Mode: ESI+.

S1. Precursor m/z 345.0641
93.0701 / 42 C7H9+ | 107.0856 / 44 C8H11+ | 109.0650 / 49 C7H9O+ | 119.0856 / 38 | 177.0547 / 192 C10H9O3+ | 187.1121 / 41 C13H15O+ | 205.0497 / 999 C11H9O4+ | 229.0861 / 78 | 247.0967 / 786 C14H15O4+ | 281.1534 / 48 | 285.1495 / 43 | 299.1646 / 57 | 313.1914 / 52 | 327.1600 / 108
Result: Ion C14H17O8S+, likely [M+H]+ of C14H16O8S; structure open. Observed at 384 s.

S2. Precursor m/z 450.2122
81.0337 / 385 C5H5O+ | 85.0286 / 293 C4H5O2+ | 97.0285 / 232 C5H5O2+ | 99.0441 / 205 C5H7O2+ | 103.0391 / 191 C4H7O3+ | 108.0444 / 181 | 109.0285 / 756 C6H5O2+ | 127.0391 / 709 C6H7O3+ | 135.0805 / 460 C9H11O+ | 145.0496 / 123 C6H9O4+ | 187.0603 / 999 C8H11O5+ | 415.1676 / 187 | 415.2147 / 125 | 433.1813 / 173
Result: Ion C23H32NO8+, likely [M+NH4]+ of C23H28O8; structure open. Observed at 420 s.

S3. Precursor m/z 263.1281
107.0855 / 76 C8H11+ | 149.0962 / 88 C10H13O+ | 157.1012 / 75 C12H13+ | 161.0963 / 77 C11H13O+ | 175.1119 / 93 C12H15O+ | 179.0704 / 145 C10H11O3+ | 189.0548 / 246 C11H9O3+ | 203.1069 / 162 C13H15O2+ | 207.0654 / 138 C11H11O4+ | 217.1228 / 183 C14H17O2+ | 227.1072 / 80 C15H15O2+ | 245.1175 / 423 C15H17O3+ | 245.1539 / 138 | 263.1281 / 999 precursor
Result: Level 3: related to the [M+H]+ ion of Terrecyclic Acid, C=C1C(=O)CC2C3CCC(C(=O)O)C12CC3(C)C, with +O -H2 (+13.9793 Da). Formula C15H18O4, [M+H]+. The scaffold is a hypothesis. Observed at 430 s.

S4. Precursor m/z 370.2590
79.0544 / 341 C6H7+ | 91.0543 / 704 C7H7+ | 93.0699 / 386 C7H9+ | 105.0700 / 405 C8H9+ | 107.0856 / 381 C8H11+ | 117.0699 / 971 C9H9+ | 119.0856 / 505 C9H11+ | 131.0856 / 587 C10H11+ | 133.1012 / 999 C10H13+ | 143.0856 / 370 C11H11+ | 145.1013 / 424 C11H13+ | 157.1014 / 379 C12H13+ | 161.0962 / 901 C11H13O+ | 183.1170 / 342 C14H15+
Result: Level 3: related to the [M+NH4]+ ion of 7-hydroxy-1,4a-dimethyl-9-oxo-7-propan-2-yl-2,3,4,4b,5,6,10,10a-octahydrophenanthrene-1-carboxylic acid, CC(C)C1(O)C=C2C(=O)CC3C(C)(C(=O)O)CCCC3(C)C2CC1, with +H2O (+18.0106 Da). Ion formula C20H36NO5+. Treat the relationship as a lead only. Observed at 451 s.

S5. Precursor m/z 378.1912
269.1536 / 187 C18H21O2+ | 283.1332 / 144 C18H19O3+ | 297.1487 / 330 C19H21O3+ | 297.1848 / 154 | 301.1434 / 146 C18H21O4+ | 315.1590 / 428 C19H23O4+ | 325.1437 / 334 C20H21O4+ | 325.1798 / 167 | 332.2227 / 208 | 343.1540 / 959 C20H23O5+ | 343.1914 / 330 | 361.1644 / 999 C20H25O6+ | 361.2026 / 253 | 378.1918 / 161 precursor
Result: The ion is C20H28NO6+. Observed at 456 s.

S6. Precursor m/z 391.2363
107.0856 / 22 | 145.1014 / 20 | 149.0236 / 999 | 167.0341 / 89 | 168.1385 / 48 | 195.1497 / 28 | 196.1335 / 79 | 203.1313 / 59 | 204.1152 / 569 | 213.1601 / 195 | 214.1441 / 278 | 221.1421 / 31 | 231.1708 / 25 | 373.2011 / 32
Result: Unassigned. Observed at 465 s.

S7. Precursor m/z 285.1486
99.0442 / 175 C5H7O2+ | 107.0856 / 145 C8H11+ | 109.1013 / 78 C8H13+ | 133.1014 / 92 C10H13+ | 148.0757 / 72 | 151.1120 / 520 C10H15O+ | 201.0910 / 115 C13H13O2+ | 225.1278 / 262 C16H17O+ | 229.0862 / 548 C14H13O3+ | 239.1433 / 120 C17H19O+ | 240.2325 / 145 | 243.1381 / 307 C16H19O2+ | 267.1379 / 136 C18H19O2+ | 285.1492 / 999 precursor
Result: The ion is C18H21O3+. Observed at 505 s.

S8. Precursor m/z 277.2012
107.0856 / 46 C8H11+ | 119.0857 / 42 C9H11+ | 157.1014 / 81 | 171.1174 / 41 | 171.1381 / 999 C10H19O2+ | 175.1123 / 48 C12H15O+ | 181.1011 / 55 | 199.1117 / 172 | 203.1070 / 53 | 217.1228 / 123 | 231.1384 / 70 | 245.1173 / 108 | 259.1335 / 58 | 259.1696 / 66
Result: Ion C14H29O5+, likely [M+H]+ of C14H28O5; structure open. Observed at 512 s.
Ranked candidates for C14H28O5 [M+H]+: 2-[2-(2-hydroxyethoxy)ethoxy]ethyl octanoate, CCCCCCCC(=O)OCCOCCOCCO, p=0.18; none of these, p=0.82

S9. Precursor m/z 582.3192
86.0966 / 230 C5H12N+ | 104.1071 / 950 C5H14NO+ | 125.0000 / 77 C2H6O4P+ | 184.0735 / 999 C5H15NO4P+ | 564.3087 / 49 C30H47NO7P+ | 582.3194 / 152 precursor
Result: Ion formula probably C30H49NO8P+. Class: Glycerophospholipids. Observed at 528 s.

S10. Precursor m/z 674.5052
81.0701 / 57 C6H9+ | 89.0599 / 138 C4H9O2+ | 97.0650 / 57 C6H9O+ | 99.0805 / 96 C6H11O+ | 101.0961 / 57 C6H13O+ | 104.1071 / 218 | 115.0755 / 249 C6H11O2+ | 117.0911 / 999 C6H13O2+ | 133.0862 / 91 C6H13O3+ | 175.1331 / 433 C9H19O3+ | 184.0737 / 150 C9H12O4+• | 233.1747 / 163 C12H25O4+ | 282.2805 / 73 | 592.3852 / 85
Result: The ion is C33H72NO12+. Class: Organooxygen compounds. Observed at 568 s.

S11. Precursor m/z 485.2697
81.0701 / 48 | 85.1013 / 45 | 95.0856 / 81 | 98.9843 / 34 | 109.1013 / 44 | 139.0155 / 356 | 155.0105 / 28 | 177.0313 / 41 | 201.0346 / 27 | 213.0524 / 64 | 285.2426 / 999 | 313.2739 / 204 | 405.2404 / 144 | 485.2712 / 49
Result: No confident match or formula. Observed at 569 s.

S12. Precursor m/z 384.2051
81.0701 / 50 C6H9+ | 83.0858 / 45 C6H11+ | 85.0287 / 39 | 85.1014 / 907 C6H13+ | 95.0856 / 47 C7H11+ | 99.0078 / 294 C4H3O3+ | 101.0235 / 125 C4H5O3+ | 105.0701 / 41 C8H9+ | 107.0856 / 62 C8H11+ | 117.0185 / 65 C4H5O4+ | 133.1014 / 37 | 180.9803 / 628 C4H5O6S+ | 198.9909 / 999 C4H7O7S+ | 307.1912 / 82
Result: Ion C16H34NO7S+, likely [M+NH4]+ of C16H30O7S; structure open. Class: Fatty Acyls. Observed at 571 s.
Ranked candidates for C16H30O7S [M+NH4]+: 1,4-di(hexan-2-yloxy)-1,4-dioxobutane-2-sulfonic acid, CCCCC(C)OC(=O)CC(C(=O)OC(C)CCCC)S(=O)(=O)O, p=0.06; CC(C)CC(C)OC(=O)CC(C(=O)OC(C)CC(C)C)S(=O)(=O)O, p=0.05; 1,4-bis(2-ethylbutoxy)-1,4-dioxobutane-2-sulfonic acid, CCC(CC)COC(=O)CC(C(=O)OCC(CC)CC)S(=O)(=O)O, p=0.04; 1,4-dihexoxy-1,4-dioxobutane-2-sulfonic acid, CCCCCCOC(=O)CC(C(=O)OCCCCCC)S(=O)(=O)O, p=0.03; CC(OC(=O)CC(C(=O)OC(C)C(C)(C)C)S(=O)(=O)O)C(C)(C)C, p=0.03; none of these, p=0.79

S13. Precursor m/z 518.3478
81.0701 / 34 C6H9+ | 86.0966 / 107 | 91.0542 / 33 C7H7+ | 93.0700 / 37 C7H9+ | 100.1122 / 51 C6H14N+ | 104.1071 / 447 | 105.0700 / 35 C8H9+ | 125.0000 / 42 | 144.1021 / 50 C7H14NO2+ | 184.0735 / 528 | 236.1496 / 89 C10H22NO5+ | 290.1598 / 45 C13H24NO6+ | 500.3143 / 35 | 518.3480 / 999 precursor
Result: LDGTS 20:6, C30H47NO6, [M+H]+; lyso-DGTS or lyso-DGTA betaine lipid by its class-specific fragments. Double-bond position and branching are not determined. Observed at 579 s.

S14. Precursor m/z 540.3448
86.0966 / 128 C5H12N+ | 104.1071 / 999 C5H14NO+ | 125.0000 / 62 C2H6O4P+ | 184.0735 / 226 C5H15NO4P+ | 540.3475 / 103 precursor
Result: The ion is C29H51NO6P+. Class: Glycerophospholipids. Observed at 584 s.

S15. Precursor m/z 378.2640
79.0545 / 691 C6H7+ | 81.0701 / 923 C6H9+ | 91.0543 / 944 C7H7+ | 93.0700 / 848 C7H9+ | 95.0856 / 683 C7H11+ | 105.0700 / 879 C8H9+ | 117.0699 / 979 C9H9+ | 119.0856 / 777 C9H11+ | 129.0699 / 613 C10H9+ | 131.0856 / 999 C10H11+ | 133.1012 / 608 C10H13+ | 143.0857 / 779 C11H11+ | 145.1013 / 719 C11H13+ | 157.1014 / 545 C12H13+
Result: The ion is C22H36NO4+. Observed at 594 s.

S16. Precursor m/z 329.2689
81.0701 / 983 C6H9+ | 93.0700 / 808 C7H9+ | 95.0857 / 933 C7H11+ | 105.0702 / 526 C8H9+ | 107.0857 / 790 C8H11+ | 109.1014 / 592 C8H13+ | 119.0856 / 551 C9H11+ | 121.1013 / 999 C9H13+ | 133.1012 / 758 C10H13+ | 135.1170 / 602 C10H15+ | 145.1015 / 520 C11H13+ | 203.1067 / 698 | 215.1072 / 538 | 311.1642 / 531
Result: The ion is C19H37O4+. Observed at 606 s.

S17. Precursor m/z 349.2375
81.0701 / 597 C6H9+ | 93.0699 / 659 C7H9+ | 95.0856 / 617 C7H11+ | 107.0857 / 589 C8H11+ | 109.1014 / 571 C8H13+ | 119.0857 / 688 C9H11+ | 121.1013 / 699 C9H13+ | 133.1012 / 666 C10H13+ | 145.1016 / 430 C11H13+ | 147.1167 / 442 C11H15+ | 149.0964 / 932 C10H13O+ | 299.1999 / 414 C20H27O2+ | 317.2108 / 999 C20H29O3+ | 349.2364 / 953 precursor
Result: Level 3: related to the [M+H]+ ion of a known compound, CC(=O)OCC(=CC(=O)O)CCC1=C(C)CC(=O)C2C(C)(C)CCCC12C, with -CO (-27.9949 Da). So [M+H]+ of C21H32O4. The link is tentative. Observed at 624 s.

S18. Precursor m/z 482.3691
87.0442 / 265 C4H7O2+ | 89.0598 / 647 C4H9O2+ | 95.0857 / 110 C7H11+ | 103.0391 / 999 C4H7O3+ | 107.0856 / 88 C8H11+ | 131.0705 / 233 C6H11O3+ | 133.0861 / 353 C6H13O3+ | 147.0653 / 120 C6H11O4+ | 163.0966 / 95 C7H15O4+ | 175.0970 / 140 C8H15O4+ | 177.1125 / 155 C8H17O4+ | 251.1490 / 165 C11H23O6+ | 279.1442 / 107 | 297.1547 / 637 C12H25O8+
Result: Ion C24H52NO8+, likely [M+NH4]+ of C24H48O8; structure open. Observed at 628 s.

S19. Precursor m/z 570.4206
81.0700 / 133 C6H9+ | 89.0598 / 180 C4H9O2+ | 93.0700 / 138 C7H9+ | 95.0491 / 112 C6H7O+ | 95.0854 / 182 C7H11+ | 107.0854 / 197 C8H11+ | 109.1016 / 163 C8H13+ | 119.0861 / 176 C9H11+ | 131.0856 / 113 C10H11+ | 133.0860 / 130 C6H13O3+ | 133.1016 / 167 C10H13+ | 145.1012 / 123 C11H13+ | 227.2009 / 999 C14H27O2+ | 228.1959 / 122 C13H26NO2+
Result: Ion C28H60NO10+, likely [M+NH4]+ of C28H56O10; structure open. Observed at 630 s.
Ranked candidates for C28H56O10 [M+NH4]+: CCCCCCCCCCCC(=O)OCCOCCOCCOCCOCCOCCOCCOCCO, p=0.49; none of these, p=0.51

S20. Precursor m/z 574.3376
81.0701 / 76 C6H9+ | 93.0700 / 103 C7H9+ | 95.0858 / 68 C7H11+ | 99.0442 / 100 C5H7O2+ | 105.0700 / 177 C8H9+ | 107.0855 / 126 C8H11+ | 109.1014 / 82 C8H13+ | 116.0706 / 78 C5H10NO2+ | 131.0858 / 78 C10H11+ | 133.1010 / 115 C10H13+ | 144.0657 / 999 C6H10NO3+ | 145.1015 / 65 C11H13+ | 190.0717 / 159 C7H12NO5+ | 556.3240 / 137
Result: The ion is C32H48NO8+. Observed at 636 s.

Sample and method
Source given for the study: Ocean Environmental Samples
Mass spectrometer: Q Exactive
Sample: method: Q Exactive
Project: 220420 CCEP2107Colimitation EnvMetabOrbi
